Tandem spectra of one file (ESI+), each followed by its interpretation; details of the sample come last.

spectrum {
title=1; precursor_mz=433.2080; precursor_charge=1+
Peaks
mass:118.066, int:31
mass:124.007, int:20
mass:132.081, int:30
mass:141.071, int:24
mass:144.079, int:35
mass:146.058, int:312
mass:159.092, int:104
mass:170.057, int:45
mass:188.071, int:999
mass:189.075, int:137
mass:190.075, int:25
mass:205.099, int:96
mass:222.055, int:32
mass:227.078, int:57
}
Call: Likely formula C21H28N4O6 ([M+H]+, ion C21H29N4O6+). Eluted at 53 s.
Peak formulas, by exact mass: m/z 159.092 C10H11N2+ | m/z 188.071 C11H10NO2+ | m/z 227.078 C8H11N4O4+

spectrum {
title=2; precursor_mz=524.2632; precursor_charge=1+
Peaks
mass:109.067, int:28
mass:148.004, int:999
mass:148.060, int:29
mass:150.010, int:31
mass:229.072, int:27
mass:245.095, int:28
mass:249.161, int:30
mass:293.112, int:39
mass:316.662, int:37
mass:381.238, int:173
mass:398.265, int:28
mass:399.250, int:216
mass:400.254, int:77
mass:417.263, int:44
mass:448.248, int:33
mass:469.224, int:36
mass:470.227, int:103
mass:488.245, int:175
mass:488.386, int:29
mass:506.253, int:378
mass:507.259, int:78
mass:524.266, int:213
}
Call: Likely formula C25H43NO7S ([M+Na]+, ion C25H43NNaO7S+). Class: Steroids and steroid derivatives. Eluted at 223 s.
Peak formulas, by exact mass: m/z 148.004 C2H7NNaO3S+ | m/z 399.250 C23H36NaO4+ | m/z 524.266 C25H43NNaO7S+ precursor
Structure candidates for C25H43NO7S [M+Na]+, most likely first: CC(CC(=O)NCCS(=O)(=O)O)C1CCC2C3C(O)C(O)C4CC(O)CCC4(C)C3CCC12C (in silico) (0.10) | CC12CCC(O)CC1CC(O)C1C2CC(O)C2(C)C(CCCC(=O)NCCS(=O)(=O)O)CCC12 (0.03) | something else (0.87)

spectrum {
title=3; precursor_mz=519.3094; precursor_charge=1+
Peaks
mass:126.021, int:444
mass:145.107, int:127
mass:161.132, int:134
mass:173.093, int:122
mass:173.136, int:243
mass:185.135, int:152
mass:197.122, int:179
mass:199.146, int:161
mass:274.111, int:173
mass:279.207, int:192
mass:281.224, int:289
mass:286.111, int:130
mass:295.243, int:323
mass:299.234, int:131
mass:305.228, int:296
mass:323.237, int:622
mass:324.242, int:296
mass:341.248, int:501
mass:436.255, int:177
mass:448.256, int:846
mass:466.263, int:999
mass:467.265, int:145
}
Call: Likely formula C25H43NO7S ([M+NH4]+, ion C25H47N2O7S+). Class: Steroids and steroid derivatives. Eluted at 223 s.
Peak formulas, by exact mass: m/z 161.132 C12H17+ | m/z 173.136 C10H21S+ | m/z 274.111 C12H20NO4S+ | m/z 279.207 C16H27N2O2+ | m/z 286.111 C13H20NO4S+ | m/z 295.243 C22H31+ | m/z 299.234 C16H31N2O3+ | m/z 305.228 C23H29+ | m/z 341.248 C23H33O2+ | m/z 466.263 C25H40NO5S+
Structure candidates for C25H43NO7S [M+NH4]+, most likely first: CC(CC(=O)NCCS(=O)(=O)O)C1CCC2C3C(O)CC4CC(O)CCC4(C)C3CC(O)C12C (0.14) | CC(CC(=O)NCCS(=O)(=O)O)C1CCC2C3C(O)C(O)C4CC(O)CCC4(C)C3CCC12C (in silico) (0.14) | CC12CCC(O)CC1CC(O)C1C2CC(O)C2(C)C(CCCC(=O)NCCS(=O)(=O)O)CCC12 (0.08) | something else (0.64)

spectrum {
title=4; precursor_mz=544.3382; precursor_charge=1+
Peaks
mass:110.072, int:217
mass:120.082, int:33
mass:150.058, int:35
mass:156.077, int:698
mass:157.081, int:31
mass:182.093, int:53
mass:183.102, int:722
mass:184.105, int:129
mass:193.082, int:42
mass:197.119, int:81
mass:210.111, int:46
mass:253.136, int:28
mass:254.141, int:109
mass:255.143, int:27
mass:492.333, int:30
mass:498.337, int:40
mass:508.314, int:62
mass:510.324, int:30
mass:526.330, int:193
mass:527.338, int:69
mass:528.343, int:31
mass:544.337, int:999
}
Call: Likely formula C30H45N3O6 ([M+H]+, ion C30H46N3O6+). Eluted at 241 s.
Peak formulas, by exact mass: m/z 110.072 C5H8N3+ | m/z 120.082 C8H10N+ | m/z 156.077 C6H10N3O2+ | m/z 183.102 C10H15O3+ | m/z 193.082 C6H13N2O5+ | m/z 254.141 C16H18N2O+• | m/z 544.337 C30H46N3O6+ precursor
Structure candidates for C30H45N3O6 [M+H]+, most likely first: CC(CCC(=O)NC(Cc1cnc[nH]1)C(=O)O)C1CCC2C3C(=O)C(O)C4CC(O)CCC4(C)C3CCC12C (in silico) (0.08) | CC(CCC(=O)NC(Cc1cnc[nH]1)C(=O)O)C1CCC2C3C(O)CC4CC(O)CCC4(C)C3CC(=O)C12C (in silico) (0.07) | something else (0.85)

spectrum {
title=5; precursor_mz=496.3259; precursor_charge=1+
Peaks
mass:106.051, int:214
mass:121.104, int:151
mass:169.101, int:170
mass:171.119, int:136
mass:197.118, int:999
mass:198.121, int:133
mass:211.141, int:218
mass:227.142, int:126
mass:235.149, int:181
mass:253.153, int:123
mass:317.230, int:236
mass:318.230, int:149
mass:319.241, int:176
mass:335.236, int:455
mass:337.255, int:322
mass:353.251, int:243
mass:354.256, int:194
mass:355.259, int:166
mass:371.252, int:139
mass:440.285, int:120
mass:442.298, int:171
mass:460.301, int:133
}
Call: Composition C27H46NO7+; not identified further. Class: Steroids and steroid derivatives. Eluted at 260 s.
Peak formulas, by exact mass: m/z 106.051 C3H8NO3+ | m/z 169.101 C13H13+ | m/z 197.118 C11H17O3+ | m/z 227.142 C16H19O+ | m/z 235.149 C18H19+ | m/z 319.241 C24H31+ | m/z 335.236 C24H31O+ | m/z 354.256 C24H34O2+•

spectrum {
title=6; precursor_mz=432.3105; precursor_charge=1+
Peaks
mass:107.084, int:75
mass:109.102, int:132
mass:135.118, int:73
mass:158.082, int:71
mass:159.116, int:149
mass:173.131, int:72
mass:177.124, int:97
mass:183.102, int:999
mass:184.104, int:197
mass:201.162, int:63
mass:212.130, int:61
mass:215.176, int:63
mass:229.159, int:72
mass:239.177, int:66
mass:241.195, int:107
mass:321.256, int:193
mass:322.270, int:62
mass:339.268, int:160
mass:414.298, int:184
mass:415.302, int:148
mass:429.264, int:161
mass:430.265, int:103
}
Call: Composition C26H42NO4+; not identified further. Eluted at 304 s.
Peak formulas, by exact mass: m/z 135.118 C10H15+ | m/z 158.082 C7H12NO3+ | m/z 159.116 C12H15+ | m/z 183.102 C10H15O3+ | m/z 229.159 C16H21O+ | m/z 241.195 C18H25+ | m/z 339.268 C24H35O+

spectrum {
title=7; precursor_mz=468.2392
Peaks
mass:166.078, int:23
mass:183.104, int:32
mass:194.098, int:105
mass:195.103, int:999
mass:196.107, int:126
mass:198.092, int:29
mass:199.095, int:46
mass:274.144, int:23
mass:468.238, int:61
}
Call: Not annotated. Eluted at 308 s.

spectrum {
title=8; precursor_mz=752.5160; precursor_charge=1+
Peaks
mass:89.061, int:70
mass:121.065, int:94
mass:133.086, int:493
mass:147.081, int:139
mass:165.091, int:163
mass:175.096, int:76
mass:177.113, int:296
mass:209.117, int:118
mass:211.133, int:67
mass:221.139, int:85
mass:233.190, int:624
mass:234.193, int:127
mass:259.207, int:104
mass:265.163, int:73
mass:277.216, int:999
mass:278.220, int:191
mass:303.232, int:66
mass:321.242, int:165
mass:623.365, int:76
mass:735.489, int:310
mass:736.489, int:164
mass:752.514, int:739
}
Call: Likely formula C38H70O13 ([M+NH4]+, ion C38H74NO13+). Eluted at 396 s.
Peak formulas, by exact mass: m/z 121.065 C8H9O+ | m/z 133.086 C6H13O3+ | m/z 147.081 C10H11O+ | m/z 165.091 C10H13O2+ | m/z 175.096 C8H15O4+ | m/z 177.113 C8H17O4+ | m/z 209.117 C12H17O3+ | m/z 211.133 C12H19O3+ | m/z 221.139 C10H21O5+ | m/z 233.190 C16H25O+ | m/z 277.216 C18H29O2+ | m/z 303.232 C20H31O2+ | m/z 321.242 C20H33O3+ | m/z 623.365 C30H55O13+ | m/z 735.489 C38H71O13+ | m/z 752.514 C38H74NO13+ precursor
Structure candidates for C38H70O13 [M+NH4]+, most likely first: CC(C)(C)CC(C)(C)c1ccc(OCCOCCOCCOCCOCCOCCOCCOCCOCCOCCOCCOCCO)cc1 (0.48) | CCCCCCCCc1ccc(OCCOCCOCCOCCOCCOCCOCCOCCOCCOCCOCCOCCO)cc1 (0.12) | something else (0.40)

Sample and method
Source: Mus musculus
Instrument: impact
This injection: health: healthy; extract: methanol-water (1:1); method: C18 RP-UHPLC, Bruker Maxis Impact, positive ESI; material: caecum tissue
Dataset: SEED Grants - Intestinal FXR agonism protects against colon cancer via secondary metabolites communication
Tags: SEED Grants, Mouse, GNPS, Metabolomics
Accession: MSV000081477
